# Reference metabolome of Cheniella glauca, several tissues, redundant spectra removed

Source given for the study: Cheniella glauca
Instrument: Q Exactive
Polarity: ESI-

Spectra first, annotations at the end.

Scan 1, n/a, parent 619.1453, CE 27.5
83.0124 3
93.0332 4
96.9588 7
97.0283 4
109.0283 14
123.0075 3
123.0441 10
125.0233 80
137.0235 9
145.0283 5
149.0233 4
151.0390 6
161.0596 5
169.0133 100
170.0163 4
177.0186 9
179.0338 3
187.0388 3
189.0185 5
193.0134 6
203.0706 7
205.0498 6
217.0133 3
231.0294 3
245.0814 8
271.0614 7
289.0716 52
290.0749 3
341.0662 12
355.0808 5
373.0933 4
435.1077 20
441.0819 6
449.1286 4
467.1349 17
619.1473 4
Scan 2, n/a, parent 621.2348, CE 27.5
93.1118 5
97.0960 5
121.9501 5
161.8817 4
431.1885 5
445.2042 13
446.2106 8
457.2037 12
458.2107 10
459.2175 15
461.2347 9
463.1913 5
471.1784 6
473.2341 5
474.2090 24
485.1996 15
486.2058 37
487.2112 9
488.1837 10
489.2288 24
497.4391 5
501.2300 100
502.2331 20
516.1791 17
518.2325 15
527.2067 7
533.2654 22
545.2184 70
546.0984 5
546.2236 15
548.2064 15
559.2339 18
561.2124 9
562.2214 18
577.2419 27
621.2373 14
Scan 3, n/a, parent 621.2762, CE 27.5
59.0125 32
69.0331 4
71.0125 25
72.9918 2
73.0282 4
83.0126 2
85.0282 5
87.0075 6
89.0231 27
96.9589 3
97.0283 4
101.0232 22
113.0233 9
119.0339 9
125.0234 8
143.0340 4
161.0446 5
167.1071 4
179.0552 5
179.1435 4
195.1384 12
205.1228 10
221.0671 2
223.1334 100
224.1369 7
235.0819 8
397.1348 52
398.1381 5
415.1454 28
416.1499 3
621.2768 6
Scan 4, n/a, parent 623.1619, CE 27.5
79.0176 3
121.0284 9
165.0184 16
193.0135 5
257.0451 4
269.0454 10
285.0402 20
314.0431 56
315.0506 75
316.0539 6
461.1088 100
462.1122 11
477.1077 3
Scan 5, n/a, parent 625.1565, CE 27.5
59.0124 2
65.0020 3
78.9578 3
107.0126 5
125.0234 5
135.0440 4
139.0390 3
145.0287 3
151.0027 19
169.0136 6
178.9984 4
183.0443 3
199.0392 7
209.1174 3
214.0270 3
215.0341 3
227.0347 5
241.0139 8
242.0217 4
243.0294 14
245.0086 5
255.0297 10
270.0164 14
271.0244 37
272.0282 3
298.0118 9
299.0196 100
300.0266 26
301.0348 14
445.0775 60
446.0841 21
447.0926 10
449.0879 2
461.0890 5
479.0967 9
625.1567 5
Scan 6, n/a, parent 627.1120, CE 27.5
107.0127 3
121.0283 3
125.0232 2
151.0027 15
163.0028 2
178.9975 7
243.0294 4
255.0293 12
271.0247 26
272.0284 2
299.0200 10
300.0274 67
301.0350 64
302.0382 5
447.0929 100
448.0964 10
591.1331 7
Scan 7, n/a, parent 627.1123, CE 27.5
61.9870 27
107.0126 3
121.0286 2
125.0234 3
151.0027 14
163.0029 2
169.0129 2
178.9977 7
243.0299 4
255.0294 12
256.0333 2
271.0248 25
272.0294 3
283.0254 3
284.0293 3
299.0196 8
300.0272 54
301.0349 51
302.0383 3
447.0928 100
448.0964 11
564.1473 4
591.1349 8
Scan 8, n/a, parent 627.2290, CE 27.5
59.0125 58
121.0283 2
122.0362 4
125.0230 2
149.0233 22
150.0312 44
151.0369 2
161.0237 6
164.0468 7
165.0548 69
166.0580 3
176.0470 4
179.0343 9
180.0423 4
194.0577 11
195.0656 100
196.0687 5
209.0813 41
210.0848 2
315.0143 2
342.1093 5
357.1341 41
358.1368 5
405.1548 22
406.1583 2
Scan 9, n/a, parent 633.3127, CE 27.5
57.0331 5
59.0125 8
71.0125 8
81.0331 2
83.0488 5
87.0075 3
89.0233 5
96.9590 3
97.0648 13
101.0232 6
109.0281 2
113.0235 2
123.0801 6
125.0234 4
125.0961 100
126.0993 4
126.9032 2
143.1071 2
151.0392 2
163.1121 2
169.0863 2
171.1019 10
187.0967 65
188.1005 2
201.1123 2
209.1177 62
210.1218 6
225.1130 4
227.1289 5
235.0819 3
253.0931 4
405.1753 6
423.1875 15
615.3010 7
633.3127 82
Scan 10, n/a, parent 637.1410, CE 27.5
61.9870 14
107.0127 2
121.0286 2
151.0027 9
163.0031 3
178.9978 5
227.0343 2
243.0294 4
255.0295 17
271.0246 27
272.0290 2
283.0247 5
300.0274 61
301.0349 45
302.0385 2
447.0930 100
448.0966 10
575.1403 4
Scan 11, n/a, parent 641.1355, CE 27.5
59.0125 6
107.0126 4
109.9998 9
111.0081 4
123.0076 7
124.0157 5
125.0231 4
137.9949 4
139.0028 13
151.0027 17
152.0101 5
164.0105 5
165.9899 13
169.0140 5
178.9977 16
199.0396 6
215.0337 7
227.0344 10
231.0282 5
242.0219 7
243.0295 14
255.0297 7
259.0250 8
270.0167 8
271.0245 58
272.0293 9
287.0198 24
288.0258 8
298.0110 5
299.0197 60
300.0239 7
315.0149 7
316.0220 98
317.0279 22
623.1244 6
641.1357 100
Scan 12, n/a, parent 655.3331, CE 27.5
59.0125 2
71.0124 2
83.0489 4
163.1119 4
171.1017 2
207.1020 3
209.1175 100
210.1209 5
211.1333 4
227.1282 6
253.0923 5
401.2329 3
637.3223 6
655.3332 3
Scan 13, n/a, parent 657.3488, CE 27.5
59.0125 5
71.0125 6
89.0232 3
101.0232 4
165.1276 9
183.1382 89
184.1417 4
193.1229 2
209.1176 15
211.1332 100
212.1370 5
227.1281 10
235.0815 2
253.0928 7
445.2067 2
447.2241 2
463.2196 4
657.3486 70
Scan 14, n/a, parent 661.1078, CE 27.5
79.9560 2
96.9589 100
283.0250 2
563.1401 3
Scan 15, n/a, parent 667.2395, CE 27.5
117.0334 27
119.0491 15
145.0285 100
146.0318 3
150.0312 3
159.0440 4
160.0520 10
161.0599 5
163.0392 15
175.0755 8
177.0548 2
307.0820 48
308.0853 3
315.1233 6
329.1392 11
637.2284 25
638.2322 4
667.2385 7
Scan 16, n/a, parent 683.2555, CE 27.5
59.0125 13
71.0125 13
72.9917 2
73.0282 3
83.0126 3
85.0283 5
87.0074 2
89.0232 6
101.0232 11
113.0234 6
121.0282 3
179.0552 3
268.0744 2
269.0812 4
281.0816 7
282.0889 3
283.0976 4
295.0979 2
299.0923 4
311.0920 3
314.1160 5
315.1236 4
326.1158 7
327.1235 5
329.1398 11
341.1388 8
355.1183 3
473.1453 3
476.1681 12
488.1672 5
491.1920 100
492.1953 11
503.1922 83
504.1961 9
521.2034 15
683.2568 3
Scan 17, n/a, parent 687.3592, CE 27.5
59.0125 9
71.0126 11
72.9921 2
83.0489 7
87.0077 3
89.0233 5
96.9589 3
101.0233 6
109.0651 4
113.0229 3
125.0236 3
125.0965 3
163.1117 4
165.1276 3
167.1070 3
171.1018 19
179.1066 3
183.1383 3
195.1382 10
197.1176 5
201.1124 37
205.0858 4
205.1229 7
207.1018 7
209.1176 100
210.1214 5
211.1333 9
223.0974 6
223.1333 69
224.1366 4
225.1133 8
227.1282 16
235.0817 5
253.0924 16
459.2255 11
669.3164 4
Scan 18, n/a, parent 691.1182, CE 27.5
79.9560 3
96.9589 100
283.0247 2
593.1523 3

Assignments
1 (619.1453): Ion C32H27O13-, likely [M-H]- of C32H28O13; structure open.
Peak formulas, by exact mass: 137.0235 = C7H5O3- | 169.0133 = C7H5O5- | 177.0186 = C9H5O4- | 193.0134 = C9H5O5- | 203.0706 = C12H11O3- | 205.0498 = C11H9O4- | 245.0814 = C14H13O4- | 271.0614 = C15H11O5- | 289.0716 = C15H13O6- | 341.0662 = C18H13O7- | 435.1077 = C24H19O8- | 441.0819 = C22H17O10- | 467.1349 = C25H23O9- | 619.1473 = C32H27O13- precursor
2 (621.2348): Ion C35H33N4O7-, likely [M-H]- of C35H34N4O7; structure open.
Peak formulas, by exact mass: 431.1885 = C28H23N4O- | 445.2042 = C29H25N4O- | 457.2037 = C30H25N4O- | 463.1913 = C31H27O4- | 488.1837 = C27H26N3O6- | 501.2300 = C32H29N4O2- | 516.1791 = C28H26N3O7- | 527.2067 = C32H31O7- | 545.2184 = C33H29N4O4- | 559.2339 = C34H31N4O4- | 562.2214 = C33H30N4O5-• | 621.2373 = C35H33N4O7- precursor
3 (621.2762): The ion is C28H45O15-.
Peak formulas, by exact mass: 161.0446 = C6H9O5- | 179.0552 = C6H11O6- | 179.1435 = C12H19O- | 195.1384 = C12H19O2- | 205.1228 = C13H17O2- | 223.1334 = C13H19O3- | 235.0819 = C9H15O7- | 397.1348 = C15H25O12- | 415.1454 = C15H27O13- | 621.2768 = C28H45O15- precursor
4 (623.1619): Ion C28H31O16-, likely [M-H]- of C28H32O16; structure open.
Peak formulas, by exact mass: 165.0184 = C8H5O4- | 193.0135 = C9H5O5- | 269.0454 = C15H9O5- | 285.0402 = C15H9O6- | 314.0431 = C16H10O7-• | 315.0506 = C16H11O7- | 461.1088 = C22H21O11-
5 (625.1565): Ion C31H29O14-, likely [M-H]- of C31H30O14; structure open.
Peak formulas, by exact mass: 169.0136 = C7H5O5- | 199.0392 = C12H7O3- | 227.0347 = C13H7O4- | 243.0294 = C13H7O5- | 300.0266 = C15H8O7-• | 301.0348 = C15H9O7- | 445.0775 = C21H17O11- | 447.0926 = C21H19O11- | 461.0890 = C25H17O9- | 625.1567 = C31H29O14- precursor
6 (627.1120): Ion C27H28ClO15-, likely [M+Cl]- of C27H28O15; structure open.
Peak formulas, by exact mass: 243.0294 = C13H7O5- | 300.0274 = C15H8O7-• | 301.0350 = C15H9O7- | 447.0929 = C21H19O11-
7 (627.1123): The ion is C27H28ClO15-.
Peak formulas, by exact mass: 300.0272 = C15H8O7-• | 301.0349 = C15H9O7- | 447.0928 = C21H19O11- | 591.1349 = C27H27O15-
8 (627.2290): Formula only (level 4): C29H31F3N8O5, [M-H]-.
Peak formulas, by exact mass: 357.1341 = C19H16F3N4- | 405.1548 = C20H20F3N4O2-
9 (633.3127): C30H40F3N8O4- fits the precursor and fragments; [M-H]- of C30H41F3N8O4. Structure not assigned.
Peak formulas, by exact mass: 227.1289 = C12H19O4- | 615.3010 = C30H38F3N8O3- | 633.3127 = C30H40F3N8O4- precursor
10 (637.1410): The ion is C28H29O17-. Class: Flavonoids.
Peak formulas, by exact mass: 300.0274 = C15H8O7-• | 301.0349 = C15H9O7- | 447.0930 = C21H19O11- | 575.1403 = C27H27O14-
11 (641.1355): Ion C27H29O18-, likely [M-H]- of C27H30O18; structure open.
Peak formulas, by exact mass: 111.0081 = C5H3O3- | 169.0140 = C7H5O5- | 199.0396 = C12H7O3- | 227.0344 = C13H7O4- | 243.0295 = C13H7O5- | 259.0250 = C13H7O6- | 316.0220 = C15H8O8-• | 623.1244 = C27H27O17- | 641.1357 = C27H29O18- precursor
12 (655.3331): The ion is C33H51O13-.
Peak formulas, by exact mass: 209.1175 = C12H17O3- | 211.1333 = C12H19O3- | 227.1282 = C12H19O4- | 253.0923 = C9H17O8- | 637.3223 = C33H49O12- | 655.3332 = C33H51O13- precursor
13 (657.3488): Ion C33H53O13-, likely [M-H]- of C33H54O13; structure open.
Peak formulas, by exact mass: 165.1276 = C11H17O- | 183.1382 = C11H19O2- | 209.1176 = C12H17O3- | 211.1332 = C12H19O3- | 227.1281 = C12H19O4- | 253.0928 = C9H17O8- | 463.2196 = C21H35O11- | 657.3486 = C33H53O13- precursor
14 (661.1078): Unknown.
15 (667.2395): Unassigned.
16 (683.2555): Ion C32H43O16-, likely [M-H]- of C32H44O16; structure open.
Peak formulas, by exact mass: 281.0816 = C17H13O4- | 327.1235 = C19H19O5- | 329.1398 = C19H21O5- | 341.1388 = C20H21O5- | 476.1681 = C24H28O10-• | 491.1920 = C25H31O10- | 503.1922 = C26H31O10- | 521.2034 = C26H33O11- | 683.2568 = C32H43O16- precursor
17 (687.3592): The ion is C34H55O14-.
Peak formulas, by exact mass: 171.1018 = C9H15O3- | 195.1382 = C12H19O2- | 197.1176 = C11H17O3- | 201.1124 = C10H17O4- | 205.1229 = C13H17O2- | 207.1018 = C12H15O3- | 209.1176 = C12H17O3- | 211.1333 = C12H19O3- | 223.0974 = C12H15O4- | 223.1333 = C13H19O3- | 225.1133 = C12H17O4- | 227.1282 = C12H19O4- | 235.0817 = C9H15O7- | 253.0924 = C9H17O8-
18 (691.1182): Unknown.
